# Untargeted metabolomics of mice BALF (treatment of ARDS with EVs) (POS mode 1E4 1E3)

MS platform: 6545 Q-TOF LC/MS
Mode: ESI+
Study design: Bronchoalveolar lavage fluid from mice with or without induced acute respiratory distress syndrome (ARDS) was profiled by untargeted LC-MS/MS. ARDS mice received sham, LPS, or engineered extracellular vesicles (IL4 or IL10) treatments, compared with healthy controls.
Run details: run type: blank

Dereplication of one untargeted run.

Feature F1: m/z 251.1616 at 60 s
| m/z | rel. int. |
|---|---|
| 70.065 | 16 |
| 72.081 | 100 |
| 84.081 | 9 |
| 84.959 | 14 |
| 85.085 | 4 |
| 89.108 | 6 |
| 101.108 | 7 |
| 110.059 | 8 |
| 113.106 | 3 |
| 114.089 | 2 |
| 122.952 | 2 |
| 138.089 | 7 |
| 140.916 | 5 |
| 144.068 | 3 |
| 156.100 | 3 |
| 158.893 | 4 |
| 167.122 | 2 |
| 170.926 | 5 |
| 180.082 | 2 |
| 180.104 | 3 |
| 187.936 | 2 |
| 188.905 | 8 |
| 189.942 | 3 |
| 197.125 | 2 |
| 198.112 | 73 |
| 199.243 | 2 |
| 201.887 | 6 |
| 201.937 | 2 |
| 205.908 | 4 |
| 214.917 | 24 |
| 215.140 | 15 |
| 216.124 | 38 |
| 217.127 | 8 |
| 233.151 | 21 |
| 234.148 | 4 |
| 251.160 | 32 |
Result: Ion C10H23N2O5+, likely [M+H]+ of C10H22N2O5; structure open. Class: Organooxygen compounds.
Ranked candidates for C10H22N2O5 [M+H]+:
NCCCCNCC(=O)C(O)C(O)C(O)CO (in silico), p=5%
NCCCCNC1C(O)OC(CO)C(O)C1O (in silico), p=4%
NCCCCNCC1(O)OC(CO)C(O)C1O (in silico), p=4%
NCCCCNC(C=O)C(O)C(O)C(O)CO (in silico), p=3%
other, p=84%
Fragment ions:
m/z 251.160 C10H23N2O5+ precursor
m/z 233.151 C10H21N2O4+ (loss of H2O)
m/z 216.124 C10H18NO4+ (loss of H2O + NH3)
m/z 215.140 C10H19N2O3+ (loss of 2 H2O)
m/z 198.112 C10H16NO3+ (loss of 2 H2O + NH3)
m/z 110.059 C6H8NO+ (loss of C4H15NO4)
m/z 101.108 C5H13N2+ (loss of C5H10O5)
m/z 89.108 C4H13N2+ (loss of C6H10O5)
m/z 84.081 C5H10N+ (loss of C5H13NO5)
m/z 72.081 C4H10N+ (loss of C6H13NO5)
m/z 70.065 C4H8N+ (loss of C6H15NO5)

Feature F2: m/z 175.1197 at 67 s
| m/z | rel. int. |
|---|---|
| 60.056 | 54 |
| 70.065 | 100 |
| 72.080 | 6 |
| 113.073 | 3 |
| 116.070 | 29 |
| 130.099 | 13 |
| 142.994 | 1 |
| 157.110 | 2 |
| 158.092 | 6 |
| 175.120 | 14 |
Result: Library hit: Arginine; C6H14N4O2; [M+H]+; N=C(N)NCCCC(N)C(=O)O. Stereochemistry is not determined. Compound class: Carboxylic acids and derivatives.
Fragment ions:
m/z 175.120 C6H15N4O2+ precursor
m/z 158.092 C6H12N3O2+ (loss of NH3)
m/z 130.099 C5H12N3O+ (loss of CH3NO)
m/z 116.070 C5H10NO2+ (piece *CCCC(N)C(=O)O)
m/z 72.080 C4H10N+ (loss of C2H5N3O2)
m/z 70.065 C4H8N+ (loss of C2H7N3O2)

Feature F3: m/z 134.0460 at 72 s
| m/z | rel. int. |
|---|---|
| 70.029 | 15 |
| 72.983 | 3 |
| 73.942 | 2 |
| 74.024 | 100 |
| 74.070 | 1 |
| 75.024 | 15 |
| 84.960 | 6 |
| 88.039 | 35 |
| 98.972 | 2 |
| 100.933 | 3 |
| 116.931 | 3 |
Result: Best structure, with high confidence: Aspartic acid, NC(CC(=O)O)C(=O)O (C4H7NO4, [M+H]+). Class: Carboxylic acids and derivatives.
Ranked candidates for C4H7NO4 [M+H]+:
Aspartic acid, NC(CC(=O)O)C(=O)O, p=92%
other, p=8%
Fragment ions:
m/z 88.039 C3H6NO2+ (loss of CH2O2)
m/z 74.024 C2H4NO2+ (loss of C2H4O2)
m/z 70.029 C3H4NO+ (loss of CH2O2 + H2O)

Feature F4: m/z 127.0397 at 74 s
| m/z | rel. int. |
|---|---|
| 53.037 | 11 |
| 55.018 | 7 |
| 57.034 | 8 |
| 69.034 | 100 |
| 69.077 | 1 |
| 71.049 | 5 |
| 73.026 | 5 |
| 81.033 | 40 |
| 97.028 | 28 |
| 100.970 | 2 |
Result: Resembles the [M+H-H2O]+ spectrum of Monomethyl glutaric acid (COC(=O)CCCC(=O)O, m/z 129.0546); the precursor differs by -H2. That gives C6H7O3+. Treat the relationship as a lead only.
Fragment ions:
m/z 97.028 C5H5O2+ (loss of CH2O)
m/z 81.033 C5H5O+ (loss of CH2O2)
m/z 71.049 C4H7O+ (loss of C2O2)
m/z 69.034 C4H5O+ (loss of C2H2O2)
m/z 57.034 C3H5O+ (loss of C3H2O2)
m/z 55.018 C3H3O+ (loss of C3H4O2)

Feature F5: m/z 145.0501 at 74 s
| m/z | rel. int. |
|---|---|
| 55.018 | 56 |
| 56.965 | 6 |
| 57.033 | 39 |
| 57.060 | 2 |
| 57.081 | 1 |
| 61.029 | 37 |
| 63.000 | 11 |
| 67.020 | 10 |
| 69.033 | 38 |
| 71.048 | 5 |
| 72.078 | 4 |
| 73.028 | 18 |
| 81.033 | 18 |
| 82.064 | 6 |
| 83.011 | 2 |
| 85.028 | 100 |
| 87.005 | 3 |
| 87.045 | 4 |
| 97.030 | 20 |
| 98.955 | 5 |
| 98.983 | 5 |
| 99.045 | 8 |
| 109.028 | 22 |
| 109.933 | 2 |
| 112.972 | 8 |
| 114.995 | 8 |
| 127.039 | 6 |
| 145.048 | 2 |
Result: Ion formula C6H9O4+; adduct and structure open.
Fragment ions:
m/z 127.039 C6H7O3+ (loss of H2O)
m/z 109.028 C6H5O2+ (loss of 2 H2O)
m/z 99.045 C5H7O2+ (loss of CH2O2)
m/z 97.030 C5H5O2+ (loss of CH4O2)
m/z 85.028 C4H5O2+ (loss of C2H4O2)
m/z 81.033 C5H5O+ (loss of CH2O2 + H2O)
m/z 73.028 C3H5O2+ (loss of C3H4O2)
m/z 71.048 C4H7O+ (loss of C2H2O3)
m/z 69.033 C4H5O+ (loss of C2H4O3)
m/z 61.029 C2H5O2+ (loss of C4H4O2)
m/z 57.033 C3H5O+ (loss of C3H4O3)
m/z 55.018 C3H3O+ (loss of C3H6O3)

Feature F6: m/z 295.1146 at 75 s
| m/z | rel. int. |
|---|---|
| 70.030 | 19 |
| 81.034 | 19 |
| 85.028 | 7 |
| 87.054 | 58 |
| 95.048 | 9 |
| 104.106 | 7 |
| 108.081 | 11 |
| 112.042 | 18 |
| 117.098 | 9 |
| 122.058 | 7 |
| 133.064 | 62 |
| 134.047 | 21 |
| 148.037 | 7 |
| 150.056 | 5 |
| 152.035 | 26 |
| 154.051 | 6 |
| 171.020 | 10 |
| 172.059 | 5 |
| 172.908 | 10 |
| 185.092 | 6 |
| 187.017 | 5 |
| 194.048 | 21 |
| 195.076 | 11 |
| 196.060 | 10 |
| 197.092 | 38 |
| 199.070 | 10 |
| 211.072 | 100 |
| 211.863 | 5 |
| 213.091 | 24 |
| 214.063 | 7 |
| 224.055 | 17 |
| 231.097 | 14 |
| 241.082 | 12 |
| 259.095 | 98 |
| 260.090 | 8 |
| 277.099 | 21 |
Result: Ion C10H19N2O8+, likely [M+H]+ of C10H18N2O8; structure open.
Ranked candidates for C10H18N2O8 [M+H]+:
Fructose-asparagine, NC(=O)CC(NCC(=O)C(O)C(O)C(O)CO)C(=O)O, p=30%
NC(=O)CC(NCC1(O)OCC(O)C(O)C1O)C(=O)O, p=4%
NC(=O)CC(NC(C=O)C(O)C(O)C(O)CO)C(=O)O (in silico), p=4%
other, p=62%
Fragment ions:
m/z 259.095 C10H15N2O6+ (loss of 2 H2O)
m/z 241.082 C10H13N2O5+ (loss of 3 H2O)
m/z 231.097 C9H15N2O5+ (loss of CH2O2 + H2O)
m/z 224.055 C10H10NO5+ (loss of H9NO3)
m/z 211.072 C9H11N2O4+ (loss of CH8O4)
m/z 199.070 C8H11N2O4+ (loss of C2H8O4)
m/z 197.092 C9H13N2O3+ (loss of CH6O5)
m/z 196.060 C9H10NO4+ (loss of CH9NO4)
m/z 195.076 C9H11N2O3+ (loss of CH8O5)
m/z 185.092 C8H13N2O3+ (loss of C2H6O5)
m/z 172.059 C7H10NO4+ (loss of C3H9NO4)
m/z 154.051 C7H8NO3+ (loss of C3H11NO5)
m/z 152.035 C7H6NO3+ (loss of C3H13NO5)
m/z 150.056 C8H8NO2+ (loss of C2H11NO6)
m/z 133.064 C9H9O+ (loss of CH10N2O7)
m/z 108.081 C7H10N+ (loss of C3H9NO8)
m/z 104.106 C5H14NO+ (loss of C5H5NO7)
m/z 95.048 C6H7O+
m/z 85.028 C4H5O2+
m/z 81.034 C5H5O+
m/z 70.030 C3H4NO+

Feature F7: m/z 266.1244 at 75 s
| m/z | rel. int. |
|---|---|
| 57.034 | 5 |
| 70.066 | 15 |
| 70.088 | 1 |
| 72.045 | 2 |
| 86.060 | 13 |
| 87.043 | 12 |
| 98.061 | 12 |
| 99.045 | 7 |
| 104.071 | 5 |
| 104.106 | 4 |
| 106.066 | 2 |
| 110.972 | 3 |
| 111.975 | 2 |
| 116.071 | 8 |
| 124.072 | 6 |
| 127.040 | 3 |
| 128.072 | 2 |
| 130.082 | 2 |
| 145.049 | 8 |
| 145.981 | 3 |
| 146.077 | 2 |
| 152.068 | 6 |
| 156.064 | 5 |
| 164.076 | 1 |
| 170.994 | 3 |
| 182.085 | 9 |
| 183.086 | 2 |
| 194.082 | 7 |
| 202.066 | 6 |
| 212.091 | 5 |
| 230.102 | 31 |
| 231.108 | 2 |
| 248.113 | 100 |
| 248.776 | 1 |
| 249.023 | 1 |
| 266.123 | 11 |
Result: Ion C10H20NO7+, likely [M+H]+ of C10H19NO7; structure open.
Ranked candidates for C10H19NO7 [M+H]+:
1-[(3-carboxypropyl)amino]-1-deoxy-fructofuranose, O=C(O)CCCNCC1(O)OC(CO)C(O)C1O, p=30%
O=C(O)CCCNCC1(O)OCC(O)C(O)C1O, p=9%
O=C(O)CCCNC1C(O)OC(CO)C(O)C1O, p=6%
O=C(O)CCCNCC(=O)C(O)C(O)C(O)CO, p=4%
O=C(O)CCCNCC1OC(O)(CO)C(O)C1O, p=3%
other, p=48%
Fragment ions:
m/z 266.123 C10H20NO7+ precursor
m/z 248.113 C10H18NO6+ (loss of H2O)
m/z 230.102 C10H16NO5+ (loss of 2 H2O)
m/z 212.091 C10H14NO4+ (loss of 3 H2O)
m/z 194.082 C10H12NO3+ (loss of H8O4)
m/z 145.049 C6H9O4+ (loss of C4H11NO3)
m/z 116.071 C5H10NO2+ (loss of C5H10O5)
m/z 104.106 C5H14NO+ (loss of C5H6O6)
m/z 104.071 C4H10NO2+ (loss of C6H10O5)
m/z 99.045 C5H7O2+ (loss of C5H13NO5)
m/z 98.061 C5H8NO+ (loss of C5H12O6)
m/z 87.043 C4H7O2+ (loss of C6H13NO5)
m/z 86.060 C4H8NO+ (loss of C6H12O6)
m/z 70.066 C4H8N+ (loss of C6H12O7)
m/z 57.034 C3H5O+

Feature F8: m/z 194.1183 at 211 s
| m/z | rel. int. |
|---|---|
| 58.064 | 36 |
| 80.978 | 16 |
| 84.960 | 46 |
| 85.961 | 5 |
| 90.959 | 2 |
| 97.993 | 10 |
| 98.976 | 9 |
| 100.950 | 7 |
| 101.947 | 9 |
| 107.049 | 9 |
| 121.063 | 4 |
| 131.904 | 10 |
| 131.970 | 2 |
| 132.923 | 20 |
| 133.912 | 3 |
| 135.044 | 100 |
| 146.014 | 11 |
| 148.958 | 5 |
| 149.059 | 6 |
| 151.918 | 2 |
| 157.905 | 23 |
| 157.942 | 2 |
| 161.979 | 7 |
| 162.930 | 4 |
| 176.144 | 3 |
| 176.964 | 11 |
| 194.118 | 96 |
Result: Ion C11H16NO2+, likely [M+H]+ of C11H15NO2; structure open.
Fragment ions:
m/z 194.118 C11H16NO2+ precursor
m/z 149.059 C9H9O2+ (loss of C2H7N)
m/z 135.044 C8H7O2+ (loss of C3H9N)
m/z 107.049 C7H7O+ (loss of C4H9NO)
m/z 58.064 C3H8N+ (loss of C8H8O2)

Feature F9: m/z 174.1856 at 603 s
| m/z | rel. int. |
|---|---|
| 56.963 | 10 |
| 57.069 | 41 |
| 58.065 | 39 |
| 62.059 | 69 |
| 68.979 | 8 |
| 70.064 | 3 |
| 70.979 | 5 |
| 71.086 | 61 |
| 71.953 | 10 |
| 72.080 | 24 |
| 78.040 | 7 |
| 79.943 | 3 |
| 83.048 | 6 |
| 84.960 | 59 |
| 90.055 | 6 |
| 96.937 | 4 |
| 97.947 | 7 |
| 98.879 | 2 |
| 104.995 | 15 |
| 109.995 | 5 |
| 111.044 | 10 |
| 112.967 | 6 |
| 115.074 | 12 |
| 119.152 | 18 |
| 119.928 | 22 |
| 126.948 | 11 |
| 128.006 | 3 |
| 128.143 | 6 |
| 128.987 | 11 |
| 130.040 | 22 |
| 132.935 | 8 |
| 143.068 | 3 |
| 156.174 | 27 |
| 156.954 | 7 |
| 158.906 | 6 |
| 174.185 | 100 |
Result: Ion C10H24NO+, likely [M+H]+ of C10H23NO; structure open. Class: Organonitrogen compounds.
Ranked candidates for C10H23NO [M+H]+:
2-(dibutylamino)ethanol, CCCCN(CCO)CCCC, p=25%
1-(heptan-2-ylamino)propan-2-ol, CCCCCC(C)NCC(C)O, p=4%
other, p=71%
Fragment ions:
m/z 174.185 C10H24NO+ precursor
m/z 156.174 C10H22N+ (loss of H2O)
m/z 128.143 C8H18N+ (loss of C2H6O)
m/z 72.080 C4H10N+ (loss of C6H14O)
m/z 71.086 C5H11+ (loss of C5H13NO)
m/z 70.064 C4H8N+ (loss of C6H16O)
m/z 62.059 C2H8NO+ (loss of C8H16)
m/z 58.065 C3H8N+ (loss of C7H16O)
m/z 57.069 C4H9+ (loss of C6H15NO)

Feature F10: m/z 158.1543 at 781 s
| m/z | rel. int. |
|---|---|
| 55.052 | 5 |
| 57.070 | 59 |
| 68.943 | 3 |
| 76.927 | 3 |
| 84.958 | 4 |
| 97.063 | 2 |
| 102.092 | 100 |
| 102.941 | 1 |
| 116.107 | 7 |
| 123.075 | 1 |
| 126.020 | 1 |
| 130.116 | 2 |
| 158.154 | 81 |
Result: Ion C9H20NO+, likely [M+H]+ of C9H19NO; structure open.
Fragment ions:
m/z 158.154 C9H20NO+ precursor
m/z 116.107 C6H14NO+ (loss of C3H6)
m/z 102.092 C5H12NO+ (loss of C4H8)
m/z 57.070 C4H9+ (loss of C5H11NO)

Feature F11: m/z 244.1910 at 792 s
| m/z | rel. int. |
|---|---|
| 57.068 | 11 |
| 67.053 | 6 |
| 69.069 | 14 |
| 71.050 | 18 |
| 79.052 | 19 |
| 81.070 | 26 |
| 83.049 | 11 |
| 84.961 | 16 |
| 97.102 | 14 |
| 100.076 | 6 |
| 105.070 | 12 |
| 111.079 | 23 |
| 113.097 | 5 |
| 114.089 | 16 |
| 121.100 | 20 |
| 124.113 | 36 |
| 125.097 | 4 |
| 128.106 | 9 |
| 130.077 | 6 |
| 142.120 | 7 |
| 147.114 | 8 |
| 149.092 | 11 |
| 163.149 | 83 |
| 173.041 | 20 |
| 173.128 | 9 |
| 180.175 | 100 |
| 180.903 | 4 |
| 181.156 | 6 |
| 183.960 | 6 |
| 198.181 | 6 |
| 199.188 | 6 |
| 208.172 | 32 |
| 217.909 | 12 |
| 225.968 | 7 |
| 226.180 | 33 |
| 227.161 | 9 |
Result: Ion C13H26NO3+, likely [M+H]+ of C13H25NO3; structure open.
Ranked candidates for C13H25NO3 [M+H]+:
13-amino-13-oxotridecanoic acid, NC(=O)CCCCCCCCCCCC(=O)O (in silico), p=11%
other, p=89%
Fragment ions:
m/z 226.180 C13H24NO2+ (loss of H2O)
m/z 180.175 C12H22N+ (loss of CH2O2 + H2O)
m/z 163.149 C12H19+ (loss of CH7NO3)
m/z 128.106 C7H14NO+ (loss of C6H12O2)
m/z 125.097 C8H13O+ (loss of C5H13NO2)
m/z 124.113 C8H14N+ (loss of C5H12O3)
m/z 121.100 C9H13+ (loss of C4H13NO3)
m/z 113.097 C7H13O+ (loss of C6H13NO2)
m/z 111.079 C7H11O+ (loss of C6H15NO2)
m/z 105.070 C8H9+ (loss of C5H17NO3)
m/z 100.076 C5H10NO+ (loss of C8H16O2)
m/z 97.102 C7H13+ (loss of C6H13NO3)
m/z 83.049 C5H7O+ (loss of C8H19NO2)
m/z 81.070 C6H9+ (loss of C7H17NO3)
m/z 71.050 C4H7O+ (loss of C9H19NO2)
m/z 69.069 C5H9+ (loss of C8H17NO3)
m/z 67.053 C5H7+ (loss of C8H19NO3)

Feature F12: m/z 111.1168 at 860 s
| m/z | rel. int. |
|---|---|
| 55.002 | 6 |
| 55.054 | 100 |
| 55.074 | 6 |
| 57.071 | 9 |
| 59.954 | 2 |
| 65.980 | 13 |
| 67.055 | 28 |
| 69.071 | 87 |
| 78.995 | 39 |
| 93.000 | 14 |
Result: Ion formula C8H15+; adduct and structure open.
Fragment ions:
m/z 69.071 C5H9+ (loss of C3H6)
m/z 67.055 C5H7+ (loss of C3H8)
m/z 57.071 C4H9+ (loss of C4H6)
m/z 55.054 C4H7+ (loss of C4H8)

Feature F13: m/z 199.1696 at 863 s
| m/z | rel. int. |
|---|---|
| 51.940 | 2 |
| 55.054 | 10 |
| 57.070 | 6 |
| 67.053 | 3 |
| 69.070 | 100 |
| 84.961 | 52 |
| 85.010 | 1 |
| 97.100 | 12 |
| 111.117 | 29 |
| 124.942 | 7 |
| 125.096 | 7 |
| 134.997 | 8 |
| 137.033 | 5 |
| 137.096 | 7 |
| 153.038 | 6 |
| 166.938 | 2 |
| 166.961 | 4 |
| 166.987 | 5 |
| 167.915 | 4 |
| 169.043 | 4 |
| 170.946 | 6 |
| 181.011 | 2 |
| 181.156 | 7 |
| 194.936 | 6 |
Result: Ion formula C12H23O2+; adduct and structure open.
Ranked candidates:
CC(C)C(=O)OCC(C)(C)C(O)C(C)C as [M+H-H2O]+, p=16%
(1-hydroxy-2,2,4-trimethylpentan-3-yl) 2-methylpropanoate, CC(C)C(=O)OC(C(C)C)C(C)(C)CO as [M+H-H2O]+, p=7%
[(Z)-oct-5-enyl] 2-methylpropanoate, CCC=CCCCCOC(=O)C(C)C as [M+H]+, p=4%
other, p=73%
Fragment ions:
m/z 137.096 C9H13O+ (loss of C3H10O)
m/z 125.096 C8H13O+ (loss of C4H10O)
m/z 111.117 C8H15+ (loss of C4H8O2)
m/z 97.100 C7H13+ (loss of C5H10O2)
m/z 69.070 C5H9+ (loss of C7H14O2)
m/z 57.070 C4H9+ (loss of C8H14O2)
m/z 55.054 C4H7+ (loss of C8H16O2)

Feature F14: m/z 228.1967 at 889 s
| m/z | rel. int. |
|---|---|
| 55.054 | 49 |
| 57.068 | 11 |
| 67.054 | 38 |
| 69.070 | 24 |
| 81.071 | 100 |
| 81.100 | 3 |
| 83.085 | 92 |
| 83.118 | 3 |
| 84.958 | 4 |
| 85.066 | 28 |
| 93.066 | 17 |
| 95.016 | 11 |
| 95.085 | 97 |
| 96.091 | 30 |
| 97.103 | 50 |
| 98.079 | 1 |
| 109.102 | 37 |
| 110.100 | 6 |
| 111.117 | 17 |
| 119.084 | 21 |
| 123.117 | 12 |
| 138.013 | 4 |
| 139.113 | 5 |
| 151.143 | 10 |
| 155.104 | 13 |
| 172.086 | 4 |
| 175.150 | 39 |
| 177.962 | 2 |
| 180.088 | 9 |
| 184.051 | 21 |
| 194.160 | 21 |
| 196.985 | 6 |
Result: Ion formula C13H26NO2+; adduct and structure open.
Fragment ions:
m/z 139.113 C9H15O+ (loss of C4H11NO)
m/z 123.117 C9H15+ (loss of C4H11NO2)
m/z 119.084 C9H11+ (loss of C4H15NO2)
m/z 111.117 C8H15+ (loss of C5H11NO2)
m/z 109.102 C8H13+ (loss of C5H13NO2)
m/z 95.085 C7H11+ (loss of C6H15NO2)
m/z 85.066 C5H9O+ (loss of C8H17NO)
m/z 83.085 C6H11+ (loss of C7H15NO2)
m/z 81.071 C6H9+ (loss of C7H17NO2)
m/z 69.070 C5H9+ (loss of C8H17NO2)
m/z 67.054 C5H7+ (loss of C8H19NO2)
m/z 55.054 C4H7+ (loss of C9H19NO2)

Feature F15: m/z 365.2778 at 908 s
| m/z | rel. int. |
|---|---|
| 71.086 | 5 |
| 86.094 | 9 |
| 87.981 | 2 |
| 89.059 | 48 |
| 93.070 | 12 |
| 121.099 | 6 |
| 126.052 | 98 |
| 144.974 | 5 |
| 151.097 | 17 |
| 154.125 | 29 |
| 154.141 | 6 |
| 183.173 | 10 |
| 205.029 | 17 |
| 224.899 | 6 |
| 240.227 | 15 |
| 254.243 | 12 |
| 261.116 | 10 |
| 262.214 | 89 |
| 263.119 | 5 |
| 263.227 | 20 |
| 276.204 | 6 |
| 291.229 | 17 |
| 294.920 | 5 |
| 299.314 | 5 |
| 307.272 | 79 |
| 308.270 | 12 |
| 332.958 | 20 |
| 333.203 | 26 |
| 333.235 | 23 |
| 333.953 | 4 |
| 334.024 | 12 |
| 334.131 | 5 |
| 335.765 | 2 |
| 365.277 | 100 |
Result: Lauramidopropyl betaine, CCCCCCCCCCCC(=O)NCCC[N+](C)(C)CC(=O)[O-] or a close isomer (C19H38N2O3, [M+Na]+).
Ranked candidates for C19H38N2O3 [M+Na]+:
Lauramidopropyl betaine, CCCCCCCCCCCC(=O)NCCC[N+](C)(C)CC(=O)[O-], p=100%
other, p=0%
Fragment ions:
m/z 365.277 C19H38N2NaO3+ precursor
m/z 291.229 C17H32NaO2+ (loss of C2H6N2O)
m/z 183.173 C12H23O+ (loss of C7H15N2NaO2)
m/z 126.052 C4H9NNaO2+
m/z 93.070 C7H9+
m/z 71.086 C5H11+

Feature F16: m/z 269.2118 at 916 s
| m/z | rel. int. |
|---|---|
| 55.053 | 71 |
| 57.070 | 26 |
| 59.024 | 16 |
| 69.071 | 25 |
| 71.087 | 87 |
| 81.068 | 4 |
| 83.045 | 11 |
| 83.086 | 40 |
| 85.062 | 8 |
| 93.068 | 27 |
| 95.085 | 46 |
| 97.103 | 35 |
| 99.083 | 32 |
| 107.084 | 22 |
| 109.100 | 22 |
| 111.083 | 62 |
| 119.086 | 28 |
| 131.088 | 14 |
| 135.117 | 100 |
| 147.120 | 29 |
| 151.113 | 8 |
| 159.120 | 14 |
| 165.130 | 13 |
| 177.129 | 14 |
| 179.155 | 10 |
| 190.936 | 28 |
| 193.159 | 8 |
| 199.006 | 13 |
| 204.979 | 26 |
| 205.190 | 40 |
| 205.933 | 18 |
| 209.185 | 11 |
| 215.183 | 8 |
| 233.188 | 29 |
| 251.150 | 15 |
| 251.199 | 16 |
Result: Ion formula C16H29O3+; adduct and structure open.
Fragment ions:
m/z 251.199 C16H27O2+ (loss of H2O)
m/z 233.188 C16H25O+ (loss of 2 H2O)
m/z 193.159 C13H21O+ (loss of C3H8O2)
m/z 151.113 C10H15O+ (loss of C6H14O2)
m/z 135.117 C10H15+ (loss of C6H14O3)
m/z 119.086 C9H11+ (loss of C7H18O3)
m/z 109.100 C8H13+ (loss of C8H16O3)
m/z 107.084 C8H11+ (loss of C8H18O3)
m/z 97.103 C7H13+ (loss of C9H16O3)
m/z 95.085 C7H11+ (loss of C9H18O3)
m/z 83.086 C6H11+ (loss of C10H18O3)
m/z 81.068 C6H9+ (loss of C10H20O3)
m/z 71.087 C5H11+ (loss of C11H18O3)
m/z 69.071 C5H9+
m/z 57.070 C4H9+
m/z 55.053 C4H7+

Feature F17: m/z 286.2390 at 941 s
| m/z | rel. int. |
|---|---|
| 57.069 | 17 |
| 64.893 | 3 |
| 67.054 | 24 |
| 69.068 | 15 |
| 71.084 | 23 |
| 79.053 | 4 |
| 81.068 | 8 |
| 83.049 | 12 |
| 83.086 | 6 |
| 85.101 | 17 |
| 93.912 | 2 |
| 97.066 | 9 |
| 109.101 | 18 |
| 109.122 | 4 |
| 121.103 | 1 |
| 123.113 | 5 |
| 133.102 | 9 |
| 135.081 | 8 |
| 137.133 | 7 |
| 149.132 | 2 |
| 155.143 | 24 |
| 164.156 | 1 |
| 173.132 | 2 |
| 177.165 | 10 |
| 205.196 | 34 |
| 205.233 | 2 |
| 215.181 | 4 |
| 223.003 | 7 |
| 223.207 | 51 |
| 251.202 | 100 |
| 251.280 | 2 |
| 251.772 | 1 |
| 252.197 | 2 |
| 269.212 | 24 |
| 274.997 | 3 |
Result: Tentative composition C16H32NO3+.
Fragment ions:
m/z 269.212 C16H29O3+ (loss of NH3)
m/z 251.202 C16H27O2+ (loss of H2O + NH3)
m/z 223.207 C15H27O+ (loss of CH5NO2)
m/z 215.181 C16H23+ (loss of H9NO3)
m/z 205.196 C15H25+ (loss of CH7NO3)
m/z 177.165 C13H21+ (loss of C3H11NO3)
m/z 155.143 C10H19O+ (loss of C6H13NO2)
m/z 137.133 C10H17+ (loss of C6H15NO3)
m/z 135.081 C9H11O+ (loss of C7H21NO2)
m/z 133.102 C10H13+ (loss of C6H19NO3)
m/z 109.101 C8H13+ (loss of C8H19NO3)
m/z 97.066 C6H9O+ (loss of C10H23NO2)
m/z 85.101 C6H13+
m/z 83.086 C6H11+
m/z 83.049 C5H7O+
m/z 81.068 C6H9+
m/z 71.084 C5H11+
m/z 67.054 C5H7+
m/z 57.069 C4H9+

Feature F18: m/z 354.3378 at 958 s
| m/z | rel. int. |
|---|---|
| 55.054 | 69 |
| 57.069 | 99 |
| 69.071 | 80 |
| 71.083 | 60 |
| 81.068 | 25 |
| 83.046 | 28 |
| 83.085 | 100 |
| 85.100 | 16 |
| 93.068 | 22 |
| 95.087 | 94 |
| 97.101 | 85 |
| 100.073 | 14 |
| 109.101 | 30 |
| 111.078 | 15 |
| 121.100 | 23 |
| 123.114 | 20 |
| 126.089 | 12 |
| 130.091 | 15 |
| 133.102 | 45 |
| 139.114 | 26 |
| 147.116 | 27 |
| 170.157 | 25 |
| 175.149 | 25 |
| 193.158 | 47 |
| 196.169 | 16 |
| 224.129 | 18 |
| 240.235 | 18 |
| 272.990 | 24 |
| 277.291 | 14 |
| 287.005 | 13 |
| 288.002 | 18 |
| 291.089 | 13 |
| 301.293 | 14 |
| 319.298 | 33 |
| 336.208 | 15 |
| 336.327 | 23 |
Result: Tentative composition C22H44NO2+.
Fragment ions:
m/z 336.327 C22H42NO+ (loss of H2O)
m/z 319.298 C22H39O+ (loss of H2O + NH3)
m/z 277.291 C20H37+ (loss of C2H7NO2)
m/z 240.235 C15H30NO+ (loss of C7H14O)
m/z 196.169 C12H22NO+ (loss of C10H22O)
m/z 193.158 C13H21O+ (loss of C9H23NO)
m/z 175.149 C13H19+ (loss of C9H25NO2)
m/z 147.116 C11H15+
m/z 133.102 C10H13+
m/z 121.100 C9H13+
m/z 109.101 C8H13+
m/z 97.101 C7H13+
m/z 95.087 C7H11+
m/z 85.100 C6H13+
m/z 83.085 C6H11+
m/z 69.071 C5H9+
m/z 57.069 C4H9+
m/z 55.054 C4H7+
